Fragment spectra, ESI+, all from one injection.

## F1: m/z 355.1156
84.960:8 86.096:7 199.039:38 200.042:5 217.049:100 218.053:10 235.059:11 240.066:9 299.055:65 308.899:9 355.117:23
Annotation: Likely formula C20H18O6 ([M+H]+, ion C20H19O6+). Estimated probability 0.93. tR 5.7 min.
Peak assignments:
199.039 C12H7O3+
217.049 C12H9O4+
235.059 C12H11O5+
299.055 C16H11O6+ (C4H8 lost)
355.117 C20H19O6+ precursor

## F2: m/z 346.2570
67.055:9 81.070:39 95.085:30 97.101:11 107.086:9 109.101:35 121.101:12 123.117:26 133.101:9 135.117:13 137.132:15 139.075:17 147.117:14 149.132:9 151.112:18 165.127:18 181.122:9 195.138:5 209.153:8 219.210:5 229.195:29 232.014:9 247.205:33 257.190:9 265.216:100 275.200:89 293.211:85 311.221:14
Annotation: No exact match. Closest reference: bempedoic acid, CC(C)(CCCCCC(O)CCCCCC(C)(C)C(=O)O)C(=O)O ([M+NH4]+ 362.2901), shifted by -16.0313 (-CH4). Formula C18H32O5, [M+NH4]+. The link is tentative. tR 5.8 min.
Peak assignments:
67.055 C5H7+
81.070 C6H9+
95.085 C7H11+
97.101 C7H13+
107.086 C8H11+
109.101 C8H13+
121.101 C9H13+
123.117 C9H15+
133.101 C10H13+
135.117 C10H15+
137.132 C10H17+
147.117 C11H15+
149.132 C11H17+
151.112 C10H15O+
165.127 C11H17O+
219.210 C16H27+
229.195 C17H25+
247.205 C17H27O+ (CH9NO4 lost)
257.190 C18H25O+ (H11NO4 lost)
265.216 C17H29O2+ (CH7NO3 lost)
275.200 C18H27O2+ (H9NO3 lost)
293.211 C18H29O3+ (2 H2O + NH3 lost)
311.221 C18H31O4+ (H2O + NH3 lost)

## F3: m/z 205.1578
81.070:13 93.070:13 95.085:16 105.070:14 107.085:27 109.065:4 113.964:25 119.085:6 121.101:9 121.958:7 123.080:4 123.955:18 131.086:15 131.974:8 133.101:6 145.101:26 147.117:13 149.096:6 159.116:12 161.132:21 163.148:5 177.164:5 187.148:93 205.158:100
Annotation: Ion formula C14H21O+; adduct and structure open. Estimated probability 1.00. tR 5.7 min.
Peak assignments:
81.070 C6H9+
93.070 C7H9+
95.085 C7H11+
105.070 C8H9+
107.085 C8H11+ (C6H10O lost)
109.065 C7H9O+ (C7H12 lost)
119.085 C9H11+ (C5H10O lost)
121.101 C9H13+ (C5H8O lost)
123.080 C8H11O+ (C6H10 lost)
131.086 C10H11+ (C4H10O lost)
133.101 C10H13+ (C4H8O lost)
145.101 C11H13+ (C3H8O lost)
147.117 C11H15+ (C3H6O lost)
149.096 C10H13O+ (C4H8 lost)
159.116 C12H15+ (C2H6O lost)
161.132 C12H17+ (C2H4O lost)
163.148 C12H19+ (C2H2O lost)
177.164 C13H21+ (CO lost)
187.148 C14H19+ (H2O lost)
205.158 C14H21O+ precursor

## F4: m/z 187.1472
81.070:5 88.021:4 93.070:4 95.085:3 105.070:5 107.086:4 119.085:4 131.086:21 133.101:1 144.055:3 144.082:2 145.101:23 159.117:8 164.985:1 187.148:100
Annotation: Ion formula C14H19+; adduct and structure open. Estimated probability 0.99. tR 5.7 min.
Peak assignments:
81.070 C6H9+
93.070 C7H9+ (C7H10 lost)
95.085 C7H11+ (C7H8 lost)
105.070 C8H9+ (C6H10 lost)
107.086 C8H11+ (C6H8 lost)
119.085 C9H11+ (C5H8 lost)
131.086 C10H11+ (C4H8 lost)
133.101 C10H13+ (C4H6 lost)
145.101 C11H13+ (C3H6 lost)
159.117 C12H15+ (C2H4 lost)
187.148 C14H19+ precursor

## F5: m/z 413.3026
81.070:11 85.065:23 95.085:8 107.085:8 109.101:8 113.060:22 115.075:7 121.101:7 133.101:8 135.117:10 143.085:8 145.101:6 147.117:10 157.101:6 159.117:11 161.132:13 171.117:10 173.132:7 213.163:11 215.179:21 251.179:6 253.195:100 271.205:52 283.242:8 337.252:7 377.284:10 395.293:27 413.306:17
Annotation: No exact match. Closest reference: diosgenin, CC1CCC2(OC1)OC1CC3C4CC=C5CC(O)CCC5(C)C4CCC3(C)C1C2C ([M+H-H2O]+ 397.3101), shifted by +15.9949 (+O). That gives C27H41O3+. The link is tentative. tR 5.4 min.
Peak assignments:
81.070 C6H9+
95.085 C7H11+
107.085 C8H11+
109.101 C8H13+
121.101 C9H13+
133.101 C10H13+
135.117 C10H15+
143.085 C11H11+
145.101 C11H13+
147.117 C11H15+
157.101 C12H13+
159.117 C12H15+
161.132 C12H17+
171.117 C13H15+
173.132 C13H17+
213.163 C16H21+
215.179 C16H23+
253.195 C19H25+
271.205 C19H27O+
283.242 C21H31+
395.293 C27H39O2+ (H2O lost)
413.306 C27H41O3+ precursor

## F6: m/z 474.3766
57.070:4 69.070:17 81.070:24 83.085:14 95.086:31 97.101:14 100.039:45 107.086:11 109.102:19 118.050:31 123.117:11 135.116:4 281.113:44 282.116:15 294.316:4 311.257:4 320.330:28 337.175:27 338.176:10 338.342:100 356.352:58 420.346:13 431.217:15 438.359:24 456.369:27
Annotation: Likely formula C26H51NO6 ([M+H]+, ion C26H52NO6+). Estimated probability 0.85. tR 6.4 min.
Peak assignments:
57.070 C4H9+
69.070 C5H9+
81.070 C6H9+
83.085 C6H11+
95.086 C7H11+
97.101 C7H13+
100.039 C4H6NO2+
107.086 C8H11+
109.102 C8H13+
118.050 C4H8NO3+
123.117 C9H15+
135.116 C10H15+
294.316 C20H40N+
311.257 C19H35O3+
320.330 C22H42N+
338.342 C22H44NO+
356.352 C22H46NO2+
420.346 C26H46NO3+ (3 H2O lost)
438.359 C26H48NO4+ (2 H2O lost)
456.369 C26H50NO5+ (H2O lost)

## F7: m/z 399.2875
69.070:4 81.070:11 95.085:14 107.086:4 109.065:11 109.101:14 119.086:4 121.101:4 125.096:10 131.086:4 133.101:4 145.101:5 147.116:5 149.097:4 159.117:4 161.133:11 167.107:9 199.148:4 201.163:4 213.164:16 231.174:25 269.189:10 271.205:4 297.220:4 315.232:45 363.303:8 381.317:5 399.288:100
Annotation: Ion formula C26H39O3+; adduct and structure open. Estimated probability 0.99. tR 6.4 min.
Peak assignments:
69.070 C5H9+
81.070 C6H9+
95.085 C7H11+
107.086 C8H11+
109.065 C7H9O+
109.101 C8H13+
119.086 C9H11+
121.101 C9H13+
125.096 C8H13O+
131.086 C10H11+
133.101 C10H13+
145.101 C11H13+
147.116 C11H15+
149.097 C10H13O+
159.117 C12H15+
161.133 C12H17+
167.107 C10H15O2+
199.148 C15H19+
201.163 C15H21+
213.164 C16H21+
231.174 C16H23O+
269.189 C19H25O+
271.205 C19H27O+
297.220 C21H29O+
315.232 C21H31O2+ (C5H8O lost)
399.288 C26H39O3+ precursor

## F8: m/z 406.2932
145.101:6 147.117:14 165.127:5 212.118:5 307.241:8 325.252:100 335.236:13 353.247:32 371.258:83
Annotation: Ion formula C24H40NO4+; adduct and structure open. Likely class: Steroids and steroid derivatives. Estimated probability 1.00. tR 6.3 min.
Peak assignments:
145.101 C11H13+
147.117 C11H15+
165.127 C11H17O+
307.241 C23H31+ (CH9NO4 lost)
325.252 C23H33O+ (CH7NO3 lost)
335.236 C24H31O+ (H9NO3 lost)
353.247 C24H33O2+ (2 H2O + NH3 lost)
371.258 C24H35O3+ (H2O + NH3 lost)

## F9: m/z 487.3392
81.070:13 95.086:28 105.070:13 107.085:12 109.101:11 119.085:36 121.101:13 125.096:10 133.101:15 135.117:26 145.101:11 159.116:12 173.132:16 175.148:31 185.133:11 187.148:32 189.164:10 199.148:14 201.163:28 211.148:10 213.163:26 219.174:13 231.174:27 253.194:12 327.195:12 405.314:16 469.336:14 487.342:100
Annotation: Likely formula C30H46O5 ([M+H]+, ion C30H47O5+). Estimated probability 0.85. tR 6.4 min.
Peak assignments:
81.070 C6H9+
95.086 C7H11+
105.070 C8H9+
107.085 C8H11+
109.101 C8H13+
119.085 C9H11+
121.101 C9H13+
125.096 C8H13O+
133.101 C10H13+
135.117 C10H15+
145.101 C11H13+
173.132 C13H17+
175.148 C13H19+
185.133 C14H17+
187.148 C14H19+
189.164 C14H21+
199.148 C15H19+
201.163 C15H21+
211.148 C16H19+
213.163 C16H21+
219.174 C15H23O+
231.174 C16H23O+
253.194 C19H25+
327.195 C21H27O3+
405.314 C29H41O+ (CH6O4 lost)
487.342 C30H47O5+ precursor
Structure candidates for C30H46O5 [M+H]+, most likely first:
17% Quillaic acid, CC1(C)CCC2(C(=O)O)C(O)CC3(C)C(=CCC4C5(C)CCC(O)C(C)(C=O)C5CCC43C)C2C1
8% actinidic acid, C=C1CCC2(C(=O)O)CCC3(C)C(=CCC4C5(C)CC(O)C(O)C(C)(CO)C5CCC43C)C2C1C
75% none of these

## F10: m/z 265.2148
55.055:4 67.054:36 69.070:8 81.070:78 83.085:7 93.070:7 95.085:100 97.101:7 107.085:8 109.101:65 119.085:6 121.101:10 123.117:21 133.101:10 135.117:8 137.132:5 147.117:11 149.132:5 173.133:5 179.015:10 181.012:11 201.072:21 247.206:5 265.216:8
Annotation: Ion formula C17H29O2+; adduct and structure open. Estimated probability 1.00. tR 5.8 min.
Peak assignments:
55.055 C4H7+
67.054 C5H7+
69.070 C5H9+
81.070 C6H9+
83.085 C6H11+
93.070 C7H9+
95.085 C7H11+
97.101 C7H13+
107.085 C8H11+
109.101 C8H13+
119.085 C9H11+
121.101 C9H13+
123.117 C9H15+
133.101 C10H13+
135.117 C10H15+
137.132 C10H17+
147.117 C11H15+
149.132 C11H17+
247.206 C17H27O+ (H2O lost)
265.216 C17H29O2+ precursor

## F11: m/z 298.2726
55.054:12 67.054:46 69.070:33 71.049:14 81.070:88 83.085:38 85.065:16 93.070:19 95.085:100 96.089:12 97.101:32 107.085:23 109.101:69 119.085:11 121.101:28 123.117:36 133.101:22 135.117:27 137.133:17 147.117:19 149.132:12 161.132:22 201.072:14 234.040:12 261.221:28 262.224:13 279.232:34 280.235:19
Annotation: Ion formula C18H36NO2+; adduct and structure open. Estimated probability 1.00. tR 6.0 min.
Peak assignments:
55.054 C4H7+
67.054 C5H7+
69.070 C5H9+
71.049 C4H7O+
81.070 C6H9+
83.085 C6H11+
85.065 C5H9O+
93.070 C7H9+
95.085 C7H11+
97.101 C7H13+
107.085 C8H11+
109.101 C8H13+
119.085 C9H11+
121.101 C9H13+
123.117 C9H15+
133.101 C10H13+
135.117 C10H15+
137.133 C10H17+
147.117 C11H15+
149.132 C11H17+
161.132 C12H17+

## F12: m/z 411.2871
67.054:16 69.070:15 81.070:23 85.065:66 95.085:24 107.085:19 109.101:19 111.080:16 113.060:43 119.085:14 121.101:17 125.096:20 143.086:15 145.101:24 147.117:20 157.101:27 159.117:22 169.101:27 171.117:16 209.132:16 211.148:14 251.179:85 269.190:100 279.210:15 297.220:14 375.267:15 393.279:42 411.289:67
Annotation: Ion formula C27H39O3+; adduct and structure open. Likely class: Steroids and steroid derivatives. Estimated probability 1.00. tR 5.5 min.
Peak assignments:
67.054 C5H7+
69.070 C5H9+
81.070 C6H9+
85.065 C5H9O+
95.085 C7H11+
107.085 C8H11+
109.101 C8H13+
111.080 C7H11O+
113.060 C6H9O2+
119.085 C9H11+
121.101 C9H13+
125.096 C8H13O+
143.086 C11H11+
145.101 C11H13+
147.117 C11H15+
157.101 C12H13+
159.117 C12H15+
169.101 C13H13+
171.117 C13H15+
209.132 C16H17+
211.148 C16H19+
251.179 C19H23+
269.190 C19H25O+
279.210 C21H27+
297.220 C21H29O+
375.267 C27H35O+ (2 H2O lost)
393.279 C27H37O2+ (H2O lost)
411.289 C27H39O3+ precursor

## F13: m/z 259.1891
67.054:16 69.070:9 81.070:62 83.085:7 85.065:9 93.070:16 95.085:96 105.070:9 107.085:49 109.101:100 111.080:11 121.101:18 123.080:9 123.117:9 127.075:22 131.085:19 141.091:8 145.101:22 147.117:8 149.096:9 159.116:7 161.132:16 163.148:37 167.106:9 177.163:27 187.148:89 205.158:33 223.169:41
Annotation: Level 3: related to the [M+H]+ ion of 8-hydroxy-8-(3-octyloxiran-2-yl)octanoic acid, CCCCCCCCC1OC1C(O)CCCCCCC(=O)O, with -C4H8 (-56.0626 Da). Likely C14H26O4, observed as [M+H]+. The link is tentative. tR 5.7 min.
Peak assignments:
67.054 C5H7+
81.070 C6H9+
83.085 C6H11+
85.065 C5H9O+
93.070 C7H9+
95.085 C7H11+
105.070 C8H9+
107.085 C8H11+
109.101 C8H13+
111.080 C7H11O+
121.101 C9H13+
123.080 C8H11O+
123.117 C9H15+
131.085 C10H11+
147.117 C11H15+
159.116 C12H15+
161.132 C12H17+ (C2H10O4 lost)
177.163 C13H21+ (CH6O4 lost)
187.148 C14H19+ (H8O4 lost)
205.158 C14H21O+ (3 H2O lost)
223.169 C14H23O2+ (2 H2O lost)

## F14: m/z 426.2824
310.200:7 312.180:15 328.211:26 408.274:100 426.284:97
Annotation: Formula only (level 4): C23H39NO6, [M+H]+. tR 5.4 min.
Peak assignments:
310.200 C17H28NO4+
312.180 C16H26NO5+
328.211 C17H30NO5+ (C6H10O lost)
408.274 C23H38NO5+ (H2O lost)
426.284 C23H40NO6+ precursor

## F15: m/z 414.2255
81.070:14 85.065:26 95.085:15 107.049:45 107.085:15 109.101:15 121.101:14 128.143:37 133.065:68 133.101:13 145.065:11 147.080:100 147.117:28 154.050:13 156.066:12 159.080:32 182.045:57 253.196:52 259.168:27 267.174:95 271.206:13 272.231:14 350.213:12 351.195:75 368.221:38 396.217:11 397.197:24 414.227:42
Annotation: Precursor ion composition C24H32NO5+; no structure assigned. tR 5.6 min.
Peak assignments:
81.070 C6H9+
85.065 C5H9O+
95.085 C7H11+
107.049 C7H7O+
107.085 C8H11+
109.101 C8H13+
121.101 C9H13+
128.143 C8H18N+
133.065 C9H9O+
133.101 C10H13+
145.065 C10H9O+
147.080 C10H11O+
147.117 C11H15+
154.050 C7H8NO3+
156.066 C7H10NO3+
159.080 C11H11O+
182.045 C8H8NO4+
253.196 C19H25+
259.168 C17H23O2+
267.174 C19H23O+
271.206 C19H27O+
351.195 C23H27O3+ (CH5NO2 lost)
368.221 C23H30NO3+ (CH2O2 lost)
396.217 C24H30NO4+ (H2O lost)
414.227 C24H32NO5+ precursor

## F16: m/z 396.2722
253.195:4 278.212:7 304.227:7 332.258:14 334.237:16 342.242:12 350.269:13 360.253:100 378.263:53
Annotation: Ion formula probably C22H38NO5+. Estimated probability 0.78. tR 5.7 min.
Peak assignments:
253.195 C19H25+
278.212 C17H28NO2+
304.227 C19H30NO2+ (C3H8O3 lost)
332.258 C21H34NO2+ (CH2O2 + H2O lost)
334.237 C20H32NO3+ (C2H6O2 lost)
342.242 C22H32NO2+ (3 H2O lost)
350.269 C21H36NO3+ (CH2O2 lost)
360.253 C22H34NO3+ (2 H2O lost)
378.263 C22H36NO4+ (H2O lost)

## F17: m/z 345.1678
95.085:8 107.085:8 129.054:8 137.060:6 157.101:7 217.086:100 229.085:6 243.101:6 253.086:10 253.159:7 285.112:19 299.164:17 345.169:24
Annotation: Ion formula C20H25O5+; adduct and structure open. Estimated probability 1.00. tR 5.2 min.
Peak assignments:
95.085 C7H11+
107.085 C8H11+
129.054 C6H9O3+
137.060 C8H9O2+
157.101 C12H13+
217.086 C13H13O3+
229.085 C14H13O3+
243.101 C15H15O3+
253.159 C18H21O+ (C2H4O4 lost)
285.112 C17H17O4+ (C3H8O lost)
299.164 C19H23O3+ (CH2O2 lost)
345.169 C20H25O5+ precursor

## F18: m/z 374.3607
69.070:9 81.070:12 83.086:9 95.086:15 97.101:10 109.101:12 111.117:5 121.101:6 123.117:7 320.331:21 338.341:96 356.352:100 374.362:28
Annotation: Likely formula C22H47NO3 ([M+H]+, ion C22H48NO3+). Estimated probability 0.98. tR 5.3 min.
Peak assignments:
69.070 C5H9+
81.070 C6H9+
83.086 C6H11+
95.086 C7H11+
97.101 C7H13+
109.101 C8H13+
111.117 C8H15+
121.101 C9H13+
123.117 C9H15+
320.331 C22H42N+ (3 H2O lost)
338.341 C22H44NO+ (2 H2O lost)
356.352 C22H46NO2+ (H2O lost)
374.362 C22H48NO3+ precursor

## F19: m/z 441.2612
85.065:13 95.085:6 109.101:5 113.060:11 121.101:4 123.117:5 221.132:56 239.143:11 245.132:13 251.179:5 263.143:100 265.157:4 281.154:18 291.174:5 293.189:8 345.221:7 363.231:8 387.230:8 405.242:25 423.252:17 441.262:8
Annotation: Ion formula C27H37O5+; adduct and structure open. Estimated probability 1.00. tR 5.6 min.
Peak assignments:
85.065 C5H9O+
95.085 C7H11+
109.101 C8H13+
113.060 C6H9O2+
121.101 C9H13+
123.117 C9H15+
221.132 C17H17+
239.143 C17H19O+
251.179 C19H23+
263.143 C19H19O+
265.157 C19H21O+
281.154 C19H21O2+
291.174 C21H23O+
293.189 C21H25O+
345.221 C25H29O+ (C2H8O4 lost)
363.231 C25H31O2+ (C2H6O3 lost)
387.230 C27H31O2+ (3 H2O lost)
405.242 C27H33O3+ (2 H2O lost)
423.252 C27H35O4+ (H2O lost)
441.262 C27H37O5+ precursor

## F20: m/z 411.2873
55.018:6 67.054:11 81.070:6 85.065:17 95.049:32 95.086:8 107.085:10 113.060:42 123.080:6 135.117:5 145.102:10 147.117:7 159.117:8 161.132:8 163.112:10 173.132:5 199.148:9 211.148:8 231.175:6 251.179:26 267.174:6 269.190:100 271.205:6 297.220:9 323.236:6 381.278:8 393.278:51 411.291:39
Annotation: Ion formula C27H39O3+; adduct and structure open. Likely class: Steroids and steroid derivatives. Estimated probability 1.00. tR 6.0 min.
Peak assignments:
55.018 C3H3O+
67.054 C5H7+
81.070 C6H9+
85.065 C5H9O+
95.049 C6H7O+
95.086 C7H11+
107.085 C8H11+
113.060 C6H9O2+
123.080 C8H11O+
135.117 C10H15+
145.102 C11H13+
147.117 C11H15+
159.117 C12H15+
161.132 C12H17+
163.112 C11H15O+
173.132 C13H17+
199.148 C15H19+
211.148 C16H19+
231.175 C16H23O+
251.179 C19H23+
267.174 C19H23O+
269.190 C19H25O+
271.205 C19H27O+
297.220 C21H29O+
323.236 C23H31O+ (C4H8O2 lost)
381.278 C26H37O2+ (CH2O lost)
393.278 C27H37O2+ (H2O lost)
411.291 C27H39O3+ precursor

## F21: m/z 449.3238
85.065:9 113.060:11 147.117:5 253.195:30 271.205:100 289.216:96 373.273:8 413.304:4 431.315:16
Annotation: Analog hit: Chlorogenin | CC1CCC2(OC1)OC1CC3C4CC(O)C5CC(O)CCC5(C)C4CCC3(C)C1C2C | [M+H]+ | delta +15.9949 | +O. So [M+H]+ of C27H44O5. The link is tentative. tR 5.2 min.
Peak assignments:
271.205 C19H27O+
289.216 C19H29O2+
413.304 C27H41O3+ (2 H2O lost)
431.315 C27H43O4+ (H2O lost)

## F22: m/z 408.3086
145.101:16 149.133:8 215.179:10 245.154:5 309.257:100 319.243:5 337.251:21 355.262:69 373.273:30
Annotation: [M+NH4]+ of C24H38O4. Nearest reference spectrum 12-Ketolithocholic acid, C1(=O)CC2C(CCC3CC(O)CCC32C)C2CCC(C(C)CCC(=O)O)C12C; the fit is partial, so an isomer is as likely. (Lipids and lipid-like molecules > Steroids and steroid derivatives). tR 6.2 min.
Peak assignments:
309.257 C23H33+ (CH9NO4 lost)
337.251 C24H33O+ (H9NO3 lost)
355.262 C24H35O2+ (2 H2O + NH3 lost)
373.273 C24H37O3+ (H2O + NH3 lost)

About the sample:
Organism or sample type: Capra hircus
Instrument: Q Exactive
Method: LC-MS/MS, Q Exactive, DDA
Extract: 50% methanol
Material: feces
Study: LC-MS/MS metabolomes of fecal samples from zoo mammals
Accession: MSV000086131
